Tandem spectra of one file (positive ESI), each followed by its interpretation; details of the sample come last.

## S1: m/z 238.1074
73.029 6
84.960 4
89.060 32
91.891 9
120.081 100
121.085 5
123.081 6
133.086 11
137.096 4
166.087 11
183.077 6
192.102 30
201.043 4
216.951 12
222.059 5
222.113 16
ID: Ion C12H16NO4+, likely [M+H]+ of C12H15NO4; structure open. Likely class: Carboxylic acids and derivatives. (p = 0.92). Eluted at 170 s.
Ranked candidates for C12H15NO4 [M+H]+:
  N-lactoyl-phenylalanine, CC(O)C(=O)NC(Cc1ccccc1)C(=O)O, p=27%
  none of these, p=73%

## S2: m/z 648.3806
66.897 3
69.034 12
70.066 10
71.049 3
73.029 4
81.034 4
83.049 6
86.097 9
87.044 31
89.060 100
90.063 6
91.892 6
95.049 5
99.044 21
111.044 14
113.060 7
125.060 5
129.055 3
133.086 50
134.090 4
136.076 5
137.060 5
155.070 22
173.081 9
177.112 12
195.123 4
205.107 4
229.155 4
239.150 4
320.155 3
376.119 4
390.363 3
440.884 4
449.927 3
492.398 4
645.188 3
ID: Ion C28H58NO15+, likely [M+NH4]+ of C28H54O15; structure open. (p = 0.92). Eluted at 168 s.
Ranked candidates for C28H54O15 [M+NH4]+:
  OCCOCCOCCOCCOCCOCCOC1COC2C(OCCOCCOCCOCCOCCO)COC12 (in silico), p=14%
  none of these, p=86%

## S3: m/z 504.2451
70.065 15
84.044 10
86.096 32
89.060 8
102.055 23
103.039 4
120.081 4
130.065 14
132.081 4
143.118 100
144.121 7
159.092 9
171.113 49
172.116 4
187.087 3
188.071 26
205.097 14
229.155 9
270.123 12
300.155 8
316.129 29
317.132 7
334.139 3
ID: Peaks explained: 316.129 C16H18N3O4+, 188.071 C11H10NO2+, 171.113 C8H15N2O2+, 143.118 C7H15N2O+, 102.055 C4H8NO2+, 86.096 C5H12N+. Ion C24H34N5O7+, likely [M+H]+ of C24H33N5O7; structure open. Likely class: Polypeptides. (p = 0.99). Eluted at 178 s.
Ranked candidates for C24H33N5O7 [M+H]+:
  CC(C)CC(NC(=O)CN)C(=O)NC(CCC(=O)O)C(=O)NC(Cc1c[nH]c2ccccc12)C(=O)O (in silico), p=6%
  CCC(C)C(NC(=O)CN)C(=O)NC(CCC(=O)O)C(=O)NC(Cc1c[nH]c2ccccc12)C(=O)O (in silico), p=4%
  none of these, p=90%

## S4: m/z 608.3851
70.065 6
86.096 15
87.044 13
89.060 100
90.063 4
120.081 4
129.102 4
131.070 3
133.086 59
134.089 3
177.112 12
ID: Peaks explained: 177.112 C8H17O4+, 133.086 C6H13O3+, 89.060 C4H9O2+, 87.044 C4H7O2+. Composition C26H58NO14+; not identified further. (p = 0.99). Eluted at 168 s.

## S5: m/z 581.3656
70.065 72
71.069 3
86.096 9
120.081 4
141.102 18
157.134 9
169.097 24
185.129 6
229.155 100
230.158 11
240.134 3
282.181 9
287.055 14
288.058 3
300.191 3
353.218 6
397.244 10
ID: Ion C28H49N6O7+, likely [M+H]+ of C28H48N6O7; structure open. Likely class: Polypeptides. (p = 0.99). Eluted at 171 s.

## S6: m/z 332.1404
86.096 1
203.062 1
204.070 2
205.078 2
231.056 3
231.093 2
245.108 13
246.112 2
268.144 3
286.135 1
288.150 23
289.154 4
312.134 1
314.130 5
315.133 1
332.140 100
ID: Fragments: 314.130 C17H17FN3O2+, 312.134 C17H18N3O3+, 288.150 C16H19FN3O+, 268.144 C16H18N3O+, 231.056 C12H8FN2O2+, 205.078 C11H10FN2O+. Composition C17H19FN3O3+; not identified further. Likely class: Quinolines and derivatives. (p = 1.00). Eluted at 162 s.

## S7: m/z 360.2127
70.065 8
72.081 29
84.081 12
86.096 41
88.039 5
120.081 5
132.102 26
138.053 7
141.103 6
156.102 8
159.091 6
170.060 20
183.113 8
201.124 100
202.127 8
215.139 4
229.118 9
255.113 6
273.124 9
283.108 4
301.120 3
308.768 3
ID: Ion C16H30N3O6+, likely [M+H]+ of C16H29N3O6; structure open. (p = 0.94). Eluted at 163 s.

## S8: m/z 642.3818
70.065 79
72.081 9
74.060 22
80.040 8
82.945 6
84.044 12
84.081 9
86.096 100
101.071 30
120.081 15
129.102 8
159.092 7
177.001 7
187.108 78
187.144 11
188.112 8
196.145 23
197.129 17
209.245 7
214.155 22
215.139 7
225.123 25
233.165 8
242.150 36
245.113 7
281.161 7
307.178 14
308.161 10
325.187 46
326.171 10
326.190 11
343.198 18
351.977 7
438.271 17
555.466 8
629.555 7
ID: Fragments: 86.096 C5H12N+, 70.065 C4H8N+. Ion C29H52N7O9+, likely [M+H]+ of C29H51N7O9; structure open. Likely class: Carboxylic acids and derivatives. (p = 0.96). Eluted at 167 s.

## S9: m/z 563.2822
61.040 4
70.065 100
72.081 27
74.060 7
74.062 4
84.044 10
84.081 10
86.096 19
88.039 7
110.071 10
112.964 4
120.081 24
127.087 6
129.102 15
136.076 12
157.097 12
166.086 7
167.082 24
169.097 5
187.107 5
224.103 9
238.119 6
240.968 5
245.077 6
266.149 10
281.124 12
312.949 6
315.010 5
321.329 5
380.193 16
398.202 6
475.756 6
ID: Ion C26H39N6O8+, likely [M+H]+ of C26H38N6O8; structure open. (p = 0.94). Eluted at 163 s.

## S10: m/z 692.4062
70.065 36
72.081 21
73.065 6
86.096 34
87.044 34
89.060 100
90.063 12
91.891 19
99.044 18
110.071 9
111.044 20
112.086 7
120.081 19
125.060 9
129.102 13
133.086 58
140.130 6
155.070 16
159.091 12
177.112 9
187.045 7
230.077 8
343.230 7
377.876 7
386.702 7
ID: Composition C30H62NO16+; not identified further. (p = 0.95). Eluted at 171 s.

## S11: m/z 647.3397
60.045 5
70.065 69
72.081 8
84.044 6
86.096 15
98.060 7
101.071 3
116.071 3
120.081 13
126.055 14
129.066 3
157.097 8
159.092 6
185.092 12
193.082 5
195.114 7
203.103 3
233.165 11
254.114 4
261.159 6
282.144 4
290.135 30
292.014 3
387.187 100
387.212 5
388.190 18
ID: Main product ions: 387.187 C16H27N4O7+, 290.135 C11H20N3O6+, 70.065 C4H8N+. Ion C31H47N6O9+, likely [M+H]+ of C31H46N6O9; structure open. (p = 0.99). Eluted at 161 s.

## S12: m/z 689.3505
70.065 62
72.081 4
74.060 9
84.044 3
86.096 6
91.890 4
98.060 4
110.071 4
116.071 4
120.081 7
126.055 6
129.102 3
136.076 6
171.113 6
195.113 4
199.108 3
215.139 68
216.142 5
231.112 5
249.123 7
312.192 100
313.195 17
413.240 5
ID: Fragments: 312.192 C15H26N3O4+, 215.139 C10H19N2O3+. Ion C33H49N6O10+, likely [M+H]+ of C33H48N6O10; structure open. Likely class: Polypeptides. (p = 0.97). Eluted at 168 s.
Ranked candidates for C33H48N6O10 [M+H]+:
  CC(C)C(NC(=O)C1CCCN1C(=O)C1CCCN1C(=O)C(NC(=O)C(Cc1ccccc1)NC(=O)C(N)CCC(=O)O)C(C)O)C(=O)O (in silico), p=21%
  none of these, p=79%

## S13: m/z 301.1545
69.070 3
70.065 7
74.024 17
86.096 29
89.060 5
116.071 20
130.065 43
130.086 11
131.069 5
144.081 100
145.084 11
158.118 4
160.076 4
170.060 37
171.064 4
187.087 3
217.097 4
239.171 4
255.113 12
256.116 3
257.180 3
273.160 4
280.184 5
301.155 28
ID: Composition C17H21N2O3+; not identified further. (p = 0.99). Eluted at 170 s.

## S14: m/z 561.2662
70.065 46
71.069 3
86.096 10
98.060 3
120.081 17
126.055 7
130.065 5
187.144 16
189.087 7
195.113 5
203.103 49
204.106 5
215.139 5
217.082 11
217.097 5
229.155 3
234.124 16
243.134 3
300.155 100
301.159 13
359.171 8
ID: Ion C26H37N6O8+, likely [M+H]+ of C26H36N6O8; structure open. Likely class: Polypeptides. (p = 0.97). Eluted at 155 s.
Ranked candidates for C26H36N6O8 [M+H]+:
  NC(=O)CC(N)C(=O)NC(Cc1ccccc1)C(=O)N1CCCC1C(=O)N1CCCC1C(=O)NC(CO)C(=O)O (in silico), p=22%
  none of these, p=78%

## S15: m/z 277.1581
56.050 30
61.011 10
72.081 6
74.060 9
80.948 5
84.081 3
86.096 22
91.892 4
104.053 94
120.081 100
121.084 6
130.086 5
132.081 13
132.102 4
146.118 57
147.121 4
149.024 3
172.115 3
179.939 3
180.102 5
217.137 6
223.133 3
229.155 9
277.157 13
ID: Fragment formulas: 146.118 C7H16NO2+, 132.081 C9H10N+, 120.081 C8H10N+, 104.053 C4H10NS+, 86.096 C5H12N+, 56.050 C3H6N+. Ion C12H25N2O3S+, likely [M+H]+ of C12H24N2O3S; structure open. Likely class: Carboxylic acids and derivatives. (p = 0.94). Eluted at 169 s.
Ranked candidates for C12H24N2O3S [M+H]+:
  COC(=O)C(CC(C)C)NC(=O)C(N)CCSC (in silico), p=18%
  none of these, p=82%

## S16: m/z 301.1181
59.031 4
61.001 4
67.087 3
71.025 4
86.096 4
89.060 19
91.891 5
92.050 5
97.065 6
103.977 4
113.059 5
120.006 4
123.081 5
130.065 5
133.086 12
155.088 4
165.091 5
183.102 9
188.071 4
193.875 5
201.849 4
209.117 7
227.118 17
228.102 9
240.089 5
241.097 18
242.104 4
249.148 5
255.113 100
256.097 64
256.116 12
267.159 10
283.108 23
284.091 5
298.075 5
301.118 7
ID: Main product ions: 256.097 C15H14NO3+, 255.113 C15H15N2O2+. Composition C16H17N2O4+; not identified further. (p = 1.00). Eluted at 183 s.
Ranked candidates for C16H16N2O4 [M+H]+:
  CC1=C(O)C2C(=O)c3c(O)c(C)cc(N)c3C(=O)C2C(N)=C1, p=4%
  CCc1cc(=O)n(C)c2c1C(=O)C1=C(NC(O)C=C1C)C2=O, p=4%
  C=CC1=C(C)C(=CC2=NC(=O)C(CCC(=O)O)=C2C)NC1=O, p=4%
  none of these, p=88%

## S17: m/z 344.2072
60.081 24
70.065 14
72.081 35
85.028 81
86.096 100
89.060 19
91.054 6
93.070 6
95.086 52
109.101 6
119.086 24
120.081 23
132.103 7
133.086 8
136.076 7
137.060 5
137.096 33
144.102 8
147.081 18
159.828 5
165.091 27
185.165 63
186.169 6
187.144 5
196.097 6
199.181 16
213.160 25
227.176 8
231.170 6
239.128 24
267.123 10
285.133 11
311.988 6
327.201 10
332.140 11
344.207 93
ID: Fragments are those of a acylcarnitine. Mass fits CAR 10:2;O2, C17H29NO6, as [M+H]+. Eluted at 169 s.

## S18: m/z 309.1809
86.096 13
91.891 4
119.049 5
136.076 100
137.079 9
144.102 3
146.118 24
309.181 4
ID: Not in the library, but it fragments like H-Tyr-Leu-OH (CC(C)CC(NC(=O)C(N)Cc1ccc(O)cc1)C(=O)O) offset by +14.0157 = +CH2. 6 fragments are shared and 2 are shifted. Ion C16H25N2O4+, neutral C16H24N2O4. Most simply one more CH2 (methylated form or homolog), position undetermined. The formula is firmer than the structure. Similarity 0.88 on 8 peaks. Eluted at 165 s.

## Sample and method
Species: Homo sapiens
MS platform: Q Exactive
Study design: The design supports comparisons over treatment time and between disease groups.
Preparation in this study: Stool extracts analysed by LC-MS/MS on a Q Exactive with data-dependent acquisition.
Sample: clinical group: Crohn's disease; material: feces; time: week 0
Data set: Untargeted Metabolomics Samples UCSD
